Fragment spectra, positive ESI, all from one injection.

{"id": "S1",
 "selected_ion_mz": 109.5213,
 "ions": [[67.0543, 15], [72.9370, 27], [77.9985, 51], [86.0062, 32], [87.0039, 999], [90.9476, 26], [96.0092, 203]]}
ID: Unknown. tR 14.0 min.

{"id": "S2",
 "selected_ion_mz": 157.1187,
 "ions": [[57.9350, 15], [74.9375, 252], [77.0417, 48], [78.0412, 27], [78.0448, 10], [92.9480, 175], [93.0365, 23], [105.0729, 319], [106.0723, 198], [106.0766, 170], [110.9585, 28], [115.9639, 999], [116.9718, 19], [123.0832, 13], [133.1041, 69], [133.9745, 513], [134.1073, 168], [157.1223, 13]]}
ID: No confident match or formula. tR 14.0 min.

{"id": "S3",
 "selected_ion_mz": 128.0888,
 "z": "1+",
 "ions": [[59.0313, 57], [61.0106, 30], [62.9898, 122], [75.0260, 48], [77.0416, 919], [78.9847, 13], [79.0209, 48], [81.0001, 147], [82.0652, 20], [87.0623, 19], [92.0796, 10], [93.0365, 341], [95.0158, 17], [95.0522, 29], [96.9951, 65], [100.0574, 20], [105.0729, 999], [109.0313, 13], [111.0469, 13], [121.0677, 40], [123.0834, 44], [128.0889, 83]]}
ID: Unknown. tR 14.0 min.

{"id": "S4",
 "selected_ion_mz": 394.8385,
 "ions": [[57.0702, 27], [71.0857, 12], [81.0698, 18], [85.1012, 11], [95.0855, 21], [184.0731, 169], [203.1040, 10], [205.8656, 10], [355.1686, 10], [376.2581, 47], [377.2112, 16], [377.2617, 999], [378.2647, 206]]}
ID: Not annotated. tR 14.0 min.

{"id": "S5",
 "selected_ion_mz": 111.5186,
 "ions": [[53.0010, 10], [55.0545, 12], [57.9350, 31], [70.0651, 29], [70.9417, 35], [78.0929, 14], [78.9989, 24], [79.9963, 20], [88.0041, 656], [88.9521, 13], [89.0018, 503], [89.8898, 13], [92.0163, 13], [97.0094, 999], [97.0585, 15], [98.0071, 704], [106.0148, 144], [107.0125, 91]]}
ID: Unknown. tR 14.0 min.

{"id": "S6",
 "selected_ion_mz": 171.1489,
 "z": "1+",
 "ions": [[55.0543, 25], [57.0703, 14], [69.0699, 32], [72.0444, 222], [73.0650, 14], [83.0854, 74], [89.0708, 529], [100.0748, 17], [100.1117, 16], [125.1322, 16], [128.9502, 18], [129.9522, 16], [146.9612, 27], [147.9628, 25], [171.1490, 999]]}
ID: C9H19N2O+; most likely C9H18N2O as [M+H]+. No structure assigned. (p = 0.91). tR 14.0 min.
Possible structures for C9H18N2O [M+H]+ (probability): 0.37 3-Cyclohexyl-1,1-dimethylurea, CN(C)C(=O)NC1CCCCC1; 0.63 other
Assigned peaks: 55.0543 C4H7+; 69.0699 C5H9+; 72.0444 C3H6NO+ loss of C6H13N; 83.0854 C6H11+ loss of C3H8N2O; 89.0708 C3H9N2O+ loss of C6H10; 171.1490 C9H19N2O+ (precursor)

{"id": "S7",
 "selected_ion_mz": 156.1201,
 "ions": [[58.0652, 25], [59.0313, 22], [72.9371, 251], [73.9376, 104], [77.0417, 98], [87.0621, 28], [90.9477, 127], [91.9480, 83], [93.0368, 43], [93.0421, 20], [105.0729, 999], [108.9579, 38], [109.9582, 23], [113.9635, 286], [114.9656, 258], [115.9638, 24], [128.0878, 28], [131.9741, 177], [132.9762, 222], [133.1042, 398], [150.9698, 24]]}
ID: Unknown. tR 14.1 min.

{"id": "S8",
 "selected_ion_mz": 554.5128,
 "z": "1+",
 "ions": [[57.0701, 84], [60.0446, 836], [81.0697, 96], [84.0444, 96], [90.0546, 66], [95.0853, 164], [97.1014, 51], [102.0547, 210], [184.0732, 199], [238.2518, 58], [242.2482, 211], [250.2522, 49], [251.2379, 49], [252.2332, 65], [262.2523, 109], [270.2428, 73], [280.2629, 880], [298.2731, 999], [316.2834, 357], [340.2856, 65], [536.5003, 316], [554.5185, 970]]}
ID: Unknown. tR 14.1 min.

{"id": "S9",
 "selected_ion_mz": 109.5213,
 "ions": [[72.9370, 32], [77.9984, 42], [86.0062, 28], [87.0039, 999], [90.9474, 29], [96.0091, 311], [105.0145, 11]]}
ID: No confident match or formula. tR 14.1 min.

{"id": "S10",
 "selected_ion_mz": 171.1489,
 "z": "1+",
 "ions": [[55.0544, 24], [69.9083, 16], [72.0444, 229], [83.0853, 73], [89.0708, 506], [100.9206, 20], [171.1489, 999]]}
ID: C9H19N2O+; most likely C9H18N2O as [M+H]+. No structure assigned. (p = 0.90). tR 14.1 min.
Possible structures for C9H18N2O [M+H]+ (probability): 0.28 3-Cyclohexyl-1,1-dimethylurea, CN(C)C(=O)NC1CCCCC1; 0.72 other
Assigned peaks: 55.0544 C4H7+; 72.0444 C3H6NO+ loss of C6H13N; 83.0853 C6H11+ loss of C3H8N2O; 89.0708 C3H9N2O+ loss of C6H10; 171.1489 C9H19N2O+ (precursor)

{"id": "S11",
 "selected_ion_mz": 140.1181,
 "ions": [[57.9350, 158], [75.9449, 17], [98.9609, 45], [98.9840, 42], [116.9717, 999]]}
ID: Unassigned. tR 14.2 min.

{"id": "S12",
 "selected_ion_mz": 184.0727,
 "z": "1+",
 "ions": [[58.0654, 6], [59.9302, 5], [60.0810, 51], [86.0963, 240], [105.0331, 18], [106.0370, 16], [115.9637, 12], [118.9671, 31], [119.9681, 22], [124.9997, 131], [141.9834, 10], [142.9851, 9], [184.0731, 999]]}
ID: Best structure, with high confidence: Phosphocholine, C[N+](C)(C)CCOP(=O)([O-])O (C5H15NO4P, [M]+). (p = 0.93). tR 14.2 min.
Possible structures for C5H14NO4P [M]+ (probability): 0.93 Phosphocholine, C[N+](C)(C)CCOP(=O)([O-])O; 0.07 other
Assigned peaks: 60.0810 C3H10N+ protonated trimethylamine; 86.0963 C5H12N+ loss of H3PO4; 124.9997 C2H6O4P+ loss of C3H9N; 184.0731 C5H15NO4P+ (precursor)

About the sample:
Sample origin: Homo sapiens
Run details: method: LC-MS/MS positive, data-dependent MS2 setting IE2; treatment: smokers; material: urine
Study: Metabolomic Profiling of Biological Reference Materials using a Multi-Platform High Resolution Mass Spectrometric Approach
